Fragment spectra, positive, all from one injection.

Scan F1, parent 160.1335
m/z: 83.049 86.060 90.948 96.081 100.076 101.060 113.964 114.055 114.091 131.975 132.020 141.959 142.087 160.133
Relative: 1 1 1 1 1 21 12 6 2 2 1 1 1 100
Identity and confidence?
Ion formula C8H18NO2+; adduct and structure open. Confidence 0.99. Eluted at 31 s.
Peaks:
- 83.049: C5H7O+ loss of C3H11NO
- 86.060: C4H8NO+ loss of C4H10O
- 96.081: C6H10N+ loss of C2H8O2
- 101.060: C5H9O2+ loss of C3H9N
- 114.091: C6H12NO+ loss of C2H6O
- 160.133: precursor

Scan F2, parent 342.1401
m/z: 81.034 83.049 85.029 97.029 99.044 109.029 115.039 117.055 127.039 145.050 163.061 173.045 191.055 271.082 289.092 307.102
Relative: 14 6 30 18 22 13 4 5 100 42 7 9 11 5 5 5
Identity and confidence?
C12H24NO10+; most likely C12H20O10 as [M+NH4]+. No structure assigned. Confidence 0.95. Eluted at 31 s.
Peaks:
- 81.034: C5H5O+
- 83.049: C5H7O+
- 85.029: C4H5O2+
- 97.029: C5H5O2+
- 99.044: C5H7O2+
- 109.029: C6H5O2+
- 115.039: C5H7O3+
- 117.055: C5H9O3+
- 127.039: C6H7O3+
- 145.050: C6H9O4+
- 163.061: C6H11O5+
- 173.045: C7H9O5+
- 191.055: C7H11O6+
- 271.082: C12H15O7+ loss of H9NO3
- 289.092: C12H17O8+ loss of 2 H2O + NH3
- 307.102: C12H19O9+ loss of H2O + NH3

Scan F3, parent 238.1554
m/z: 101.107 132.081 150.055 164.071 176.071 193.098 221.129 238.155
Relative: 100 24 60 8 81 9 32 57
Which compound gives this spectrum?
C12H20N3O2+; most likely C12H19N3O2 as [M+H]+. No structure assigned. Class: Benzene and substituted derivatives. Confidence 0.96. Eluted at 34 s.
Peaks:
- 101.107: C5H13N2+
- 132.081: C9H10N+
- 150.055: C8H8NO2+ loss of C4H12N2
- 164.071: C9H10NO2+ loss of C3H10N2
- 193.098: C10H13N2O2+ loss of C2H7N
- 221.129: C12H17N2O2+ loss of NH3
- 238.155: precursor

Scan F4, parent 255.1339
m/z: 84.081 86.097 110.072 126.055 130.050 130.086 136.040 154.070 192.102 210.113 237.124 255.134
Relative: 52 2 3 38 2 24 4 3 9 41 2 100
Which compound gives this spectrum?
C12H19N2O4+; most likely C12H18N2O4 as [M+H]+. No structure assigned. Class: Carboxylic acids and derivatives. Confidence 0.95. Eluted at 34 s.
Structure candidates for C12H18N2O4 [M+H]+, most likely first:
- 30% Pyridosine, Cc1cc(=O)c(O)cn1CCCCC(N)C(=O)O
- 7% Cc1c(O)c(=O)ccn1CCCCC(N)C(=O)O
- 6% NC(CCCC[n+]1cc([O-])cc(CO)c1)C(=O)O
- 3% Furosine, NC(CCCCNCC(=O)c1ccco1)C(=O)O
- 3% Cc1cc(O)cc(=O)n1CCCCC(N)C(=O)O (in silico)
- 51% something else
Peaks:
- 84.081: C5H10N+
- 126.055: C6H8NO2+
- 130.086: C6H12NO2+
- 136.040: C7H6NO2+
- 192.102: C11H14NO2+ loss of CH5NO2
- 210.113: C11H16NO3+ loss of CH3NO
- 255.134: precursor

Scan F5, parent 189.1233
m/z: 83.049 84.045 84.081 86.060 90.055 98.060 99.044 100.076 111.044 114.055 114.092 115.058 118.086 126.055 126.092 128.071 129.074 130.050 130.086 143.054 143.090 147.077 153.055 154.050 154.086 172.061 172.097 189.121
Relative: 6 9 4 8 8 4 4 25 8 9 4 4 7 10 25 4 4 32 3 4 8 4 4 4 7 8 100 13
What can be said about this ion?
C8H17N2O3+; most likely C8H16N2O3 as [M+H]+. No structure assigned. Class: Carboxylic acids and derivatives. Confidence 0.92. Eluted at 35 s.
Peaks:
- 83.049: C5H7O+
- 84.045: C4H6NO+
- 84.081: C5H10N+
- 86.060: C4H8NO+
- 90.055: C3H8NO2+ loss of C5H9NO
- 100.076: C5H10NO+ loss of C3H7NO2
- 111.044: C6H7O2+ loss of C2H10N2O
- 114.055: C5H8NO2+ loss of C3H9NO
- 114.092: C6H12NO+ loss of C2H5NO2
- 118.086: C5H12NO2+ loss of C3H5NO
- 126.055: C6H8NO2+ loss of C2H9NO
- 126.092: C7H12NO+ loss of CH5NO2
- 128.071: C6H10NO2+ loss of C2H7NO
- 130.050: C5H8NO3+ loss of C3H9N
- 154.086: C8H12NO2+ loss of H2O + NH3
- 172.097: C8H14NO3+ loss of NH3
- 189.121: precursor

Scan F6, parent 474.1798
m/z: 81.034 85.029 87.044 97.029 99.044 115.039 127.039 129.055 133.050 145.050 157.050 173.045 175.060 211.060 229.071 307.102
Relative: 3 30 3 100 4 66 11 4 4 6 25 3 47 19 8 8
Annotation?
C17H32NO14+; most likely C17H28O14 as [M+NH4]+. No structure assigned. Class: Organooxygen compounds. Confidence 0.95. Eluted at 35 s.
Peaks:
- 85.029: C4H5O2+
- 97.029: C5H5O2+
- 115.039: C5H7O3+
- 127.039: C6H7O3+
- 133.050: C5H9O4+
- 145.050: C6H9O4+
- 157.050: C7H9O4+
- 175.060: C7H11O5+
- 211.060: C10H11O5+
- 229.071: C10H13O6+
- 307.102: C12H19O9+

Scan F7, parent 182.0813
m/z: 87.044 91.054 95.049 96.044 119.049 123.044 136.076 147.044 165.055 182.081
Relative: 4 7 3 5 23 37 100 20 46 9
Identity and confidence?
Neutral formula C9H11NO3 ([M+H]+); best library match Tyrosine, SMILES NC(Cc1ccc(O)cc1)C(=O)O. Compound class: Organic acids and derivatives > Carboxylic acids and derivatives. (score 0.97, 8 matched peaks). Eluted at 36 s.
Peaks:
- 91.054: C7H7+ loss of C2H5NO3
- 95.049: C6H7O+ loss of C3H5NO2
- 119.049: C8H7O+ loss of CH5NO2
- 123.044: C7H7O2+ loss of C2H5NO
- 136.076: C8H10NO+ loss of CH2O2
- 147.044: C9H7O2+ loss of H2O + NH3
- 165.055: C9H9O3+ loss of NH3
- 182.081: precursor

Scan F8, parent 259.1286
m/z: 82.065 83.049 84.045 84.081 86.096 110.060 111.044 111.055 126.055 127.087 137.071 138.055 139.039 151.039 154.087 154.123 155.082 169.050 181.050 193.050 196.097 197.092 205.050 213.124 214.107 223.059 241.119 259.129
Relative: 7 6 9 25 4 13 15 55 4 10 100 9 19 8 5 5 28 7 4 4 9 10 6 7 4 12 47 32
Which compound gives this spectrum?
C11H19N2O5+; most likely C11H18N2O5 as [M+H]+. No structure assigned. Confidence 0.77. Eluted at 37 s.
Peaks:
- 82.065: C5H8N+
- 83.049: C5H7O+
- 84.045: C4H6NO+
- 84.081: C5H10N+
- 110.060: C6H8NO+
- 111.044: C6H7O2+
- 111.055: C5H7N2O+
- 126.055: C6H8NO2+
- 127.087: C6H11N2O+
- 137.071: C7H9N2O+
- 138.055: C7H8NO2+
- 139.039: C7H7O3+
- 151.039: C8H7O3+
- 154.087: C8H12NO2+
- 154.123: C9H16NO+
- 155.082: C7H11N2O2+
- 169.050: C8H9O4+ loss of C3H10N2O
- 196.097: C10H14NO3+ loss of CH5NO2
- 197.092: C9H13N2O3+ loss of C2H6O2
- 213.124: C10H17N2O3+ loss of CH2O2
- 241.119: C11H17N2O4+ loss of H2O
- 259.129: precursor

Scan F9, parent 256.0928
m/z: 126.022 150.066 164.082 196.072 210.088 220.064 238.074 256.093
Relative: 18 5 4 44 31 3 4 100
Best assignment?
C10H14N3O5+; most likely C10H13N3O5 as [M+H]+. No structure assigned. Confidence 0.96. Eluted at 38 s.
Peaks:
- 150.066: C7H8N3O+
- 164.082: C8H10N3O+ loss of C2H4O4
- 196.072: C8H10N3O3+ loss of C2H4O2
- 210.088: C9H12N3O3+ loss of CH2O2
- 256.093: precursor

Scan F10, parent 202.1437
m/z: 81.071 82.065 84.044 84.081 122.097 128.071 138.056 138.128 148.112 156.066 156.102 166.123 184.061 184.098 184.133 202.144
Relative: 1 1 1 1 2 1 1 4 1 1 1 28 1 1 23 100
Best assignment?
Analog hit: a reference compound | CC(O)CNCCCCCC(=O)O | [M+H]+ | delta +12.0000 | +C. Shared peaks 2, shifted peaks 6. So [M+H]+ of C10H19NO3. Treat the relationship as a lead only. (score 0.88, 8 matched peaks). Eluted at 38 s.
Peaks:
- 81.071: C6H9+
- 84.081: C5H10N+
- 138.128: C9H16N+ loss of CH2O2 + H2O
- 148.112: C10H14N+ loss of 3 H2O
- 166.123: C10H16NO+ loss of 2 H2O
- 184.133: C10H18NO2+ loss of H2O
- 202.144: precursor

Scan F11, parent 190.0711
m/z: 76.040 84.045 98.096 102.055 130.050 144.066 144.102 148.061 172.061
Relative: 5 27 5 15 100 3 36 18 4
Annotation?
Level 2: N-acetyl-dl-glutamic acid | C7H11NO5 | [M+H]+ | CC(=O)NC(CCC(=O)O)C(=O)O. Belongs to Carboxylic acids and derivatives. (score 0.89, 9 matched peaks). Eluted at 38 s.
Peaks:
- 84.045: C4H6NO+
- 102.055: C4H8NO2+ loss of C3H4O3
- 130.050: C5H8NO3+ loss of C2H4O2
- 144.066: C6H10NO3+ loss of CH2O2
- 148.061: C5H10NO4+ loss of C2H2O
- 172.061: C7H10NO4+ loss of H2O

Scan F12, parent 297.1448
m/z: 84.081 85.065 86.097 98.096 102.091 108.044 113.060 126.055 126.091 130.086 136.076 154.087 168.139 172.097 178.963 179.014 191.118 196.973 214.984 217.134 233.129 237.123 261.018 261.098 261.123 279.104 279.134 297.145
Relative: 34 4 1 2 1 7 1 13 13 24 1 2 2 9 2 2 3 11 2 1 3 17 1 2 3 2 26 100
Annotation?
Ion formula C14H21N2O5+; adduct and structure open. Class: Carboxylic acids and derivatives. Confidence 1.00. Eluted at 38 s.
Structure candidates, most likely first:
- 10% CC(=O)NC(CCCC[n+]1ccc(CO)c(O)c1)C(=O)O as [M]+
- 8% CC(=O)NC(CCCC[n+]1cc(O)cc(CO)c1)C(=O)O as [M]+
- 7% CC(=O)NC(CCCC[n+]1cc([O-])ccc1CO)C(=O)O as [M]+
- 75% something else
Peaks:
- 84.081: C5H10N+
- 85.065: C5H9O+
- 86.097: C5H12N+
- 98.096: C6H12N+
- 108.044: C6H6NO+
- 126.055: C6H8NO2+
- 126.091: C7H12NO+
- 130.086: C6H12NO2+
- 154.087: C8H12NO2+
- 168.139: C10H18NO+
- 172.097: C8H14NO3+
- 191.118: C11H15N2O+
- 217.134: C13H17N2O+ loss of CH4O4
- 233.129: C13H17N2O2+ loss of CH2O2 + H2O
- 237.123: C12H17N2O3+ loss of C2H4O2
- 261.123: C14H17N2O3+ loss of 2 H2O
- 279.134: C14H19N2O4+ loss of H2O
- 297.145: precursor

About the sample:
Sample origin: Mus musculus
Mass spectrometer: Q Exactive
Study design: Fecal metabolomics of mice lacking the bile acid regulators Fxr and Shp (double knockout) and wild type, of both sexes, to study sex differences in bile acid excretion and liver cancer risk. Two samples come from mice given a bile acid sequestrant (cholestyramine).
Preparation in this study: Feces homogenized in 50% MeOH/water 1:10 w/v, dried, resuspended with sulfadimethoxine standard. Kinetex polar C18 UPLC, Q Exactive Orbitrap, positive ESI, data-dependent MS/MS.
Sample: material: feces; method: LC-MS/MS positive mode, Q Exactive, C18; extract: 50% methanol in water
Project: Sex differences in HCC mouse fecal
MassIVE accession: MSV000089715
